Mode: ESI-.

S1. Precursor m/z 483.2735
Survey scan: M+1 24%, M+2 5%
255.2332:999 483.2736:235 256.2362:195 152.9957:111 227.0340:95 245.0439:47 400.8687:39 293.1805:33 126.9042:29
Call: lysophosphatidylglycerol; LPG 16:0; C22H45O9P; [M-H]-. Elutes at 7.2 min.
Peak formulas, by exact mass: m/z 483.2736 precursor; m/z 255.2332 C16H31O2-; m/z 245.0439 C6H14O8P-; m/z 152.9957 C3H6O5P-

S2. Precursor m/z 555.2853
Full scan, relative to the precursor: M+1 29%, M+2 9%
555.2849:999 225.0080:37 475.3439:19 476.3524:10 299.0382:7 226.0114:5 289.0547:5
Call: C25H47O11S-; most likely C25H48O11S as [M-H]-. No structure assigned. Likely class: Glycerolipids. Confidence 0.92. Elutes at 7.1 min.
Peak formulas, by exact mass: m/z 555.2849 precursor; m/z 289.0547 C15H13O4S-; m/z 225.0080 C6H9O7S-

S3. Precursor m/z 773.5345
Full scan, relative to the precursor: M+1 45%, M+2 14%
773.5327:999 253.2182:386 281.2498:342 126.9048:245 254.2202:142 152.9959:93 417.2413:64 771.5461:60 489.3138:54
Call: Head-group and chain ions give phosphatidylglycerol (or its isomer BMP): PG 18:1_18:1, C42H79O10P, [M-H]-. Elutes at 10.8 min.
Peak formulas, by exact mass: m/z 773.5327 precursor; m/z 417.2413 C21H38O6P-; m/z 281.2498 C18H33O2-; m/z 253.2182 C16H29O2-; m/z 152.9959 C3H6O5P-

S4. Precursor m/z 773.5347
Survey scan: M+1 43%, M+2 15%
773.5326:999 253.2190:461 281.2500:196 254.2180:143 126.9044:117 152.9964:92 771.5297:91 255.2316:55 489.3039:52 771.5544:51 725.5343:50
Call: [M-H]- of PG 18:1_18:1, C42H79O10P (rule-based lipid annotation). Elutes at 10.9 min.
Peak formulas, by exact mass: m/z 152.9964 C3H6O5P-

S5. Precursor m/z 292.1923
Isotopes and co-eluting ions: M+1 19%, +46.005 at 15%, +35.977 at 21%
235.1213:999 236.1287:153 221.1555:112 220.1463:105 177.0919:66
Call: C17H26NO3-; most likely C17H27NO3 as [M-H]-. No structure assigned. Confidence 0.98. Elutes at 6.3 min.
Peak formulas, by exact mass: m/z 236.1287 C13H18NO3- (loss of C4H8); m/z 235.1213 C13H17NO3-•; m/z 221.1555 C14H21O2- (loss of C3H5NO); m/z 220.1463 C14H20O2-•; m/z 177.0919 C11H13O2- (loss of C6H13NO)

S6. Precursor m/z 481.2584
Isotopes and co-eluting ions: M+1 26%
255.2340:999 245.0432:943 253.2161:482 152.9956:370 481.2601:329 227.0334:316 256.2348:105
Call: lysophosphatidylglycerol; LPG 16:1; C22H43O9P; [M-H]-. Elutes at 7.1 min.
Peak formulas, by exact mass: m/z 481.2601 precursor; m/z 255.2340 C16H31O2-; m/z 245.0432 C6H14O8P-; m/z 227.0334 C6H12O7P-; m/z 152.9956 C3H6O5P-

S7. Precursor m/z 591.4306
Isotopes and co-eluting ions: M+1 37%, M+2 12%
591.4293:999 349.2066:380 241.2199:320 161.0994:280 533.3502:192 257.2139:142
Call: Unassigned. Elutes at 9.6 min.

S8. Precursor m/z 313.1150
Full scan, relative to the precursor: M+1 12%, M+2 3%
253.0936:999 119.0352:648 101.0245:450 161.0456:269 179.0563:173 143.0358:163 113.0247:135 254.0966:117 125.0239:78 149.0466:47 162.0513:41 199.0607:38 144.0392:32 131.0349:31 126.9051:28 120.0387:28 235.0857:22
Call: C11H21O10-; most likely C9H18O8 as [M+CH3COO]-. No structure assigned. Confidence 0.97. Elutes at 0.5 min.
Peak formulas, by exact mass: m/z 253.0936 C9H17O8- (loss of C2H4O2); m/z 179.0563 C6H11O6- (loss of C5H10O4); m/z 161.0456 C6H9O5- (loss of C5H12O5); m/z 143.0358 C6H7O4- (loss of C5H14O6); m/z 125.0239 C6H5O3- (loss of C5H16O7); m/z 119.0352 C4H7O4- (loss of C7H14O6); m/z 113.0247 C5H5O3-; m/z 101.0245 C4H5O3-
Ranked candidates for C9H18O8 [M+CH3COO]-: 0.19 3-(2,3-dihydroxypropoxy)-6-(hydroxymethyl)oxane-2,4,5-triol, OCC(O)COC1C(O)OC(CO)C(O)C1O; 0.12 OCC(O)COC1OC(CO)C(O)C(O)C1O; 0.09 2-(alpha-galactosyl)glycerol, OCC(CO)OC1OC(CO)C(O)C(O)C1O; 0.03 6-(2,3-dihydroxypropoxymethyl)oxane-2,3,4,5-tetrol, OCC(O)COCC1OC(O)C(O)C(O)C1O; 0.57 something else

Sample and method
Sample origin: Asparagopsis taxiformis
Mass spectrometer: Bruker timsTOF
Time: Summer
Sampling year: 2023
Material: gametophyte thalli
Run details: sample source: sample; site: Bat galim; fractiontype: I'
Dataset: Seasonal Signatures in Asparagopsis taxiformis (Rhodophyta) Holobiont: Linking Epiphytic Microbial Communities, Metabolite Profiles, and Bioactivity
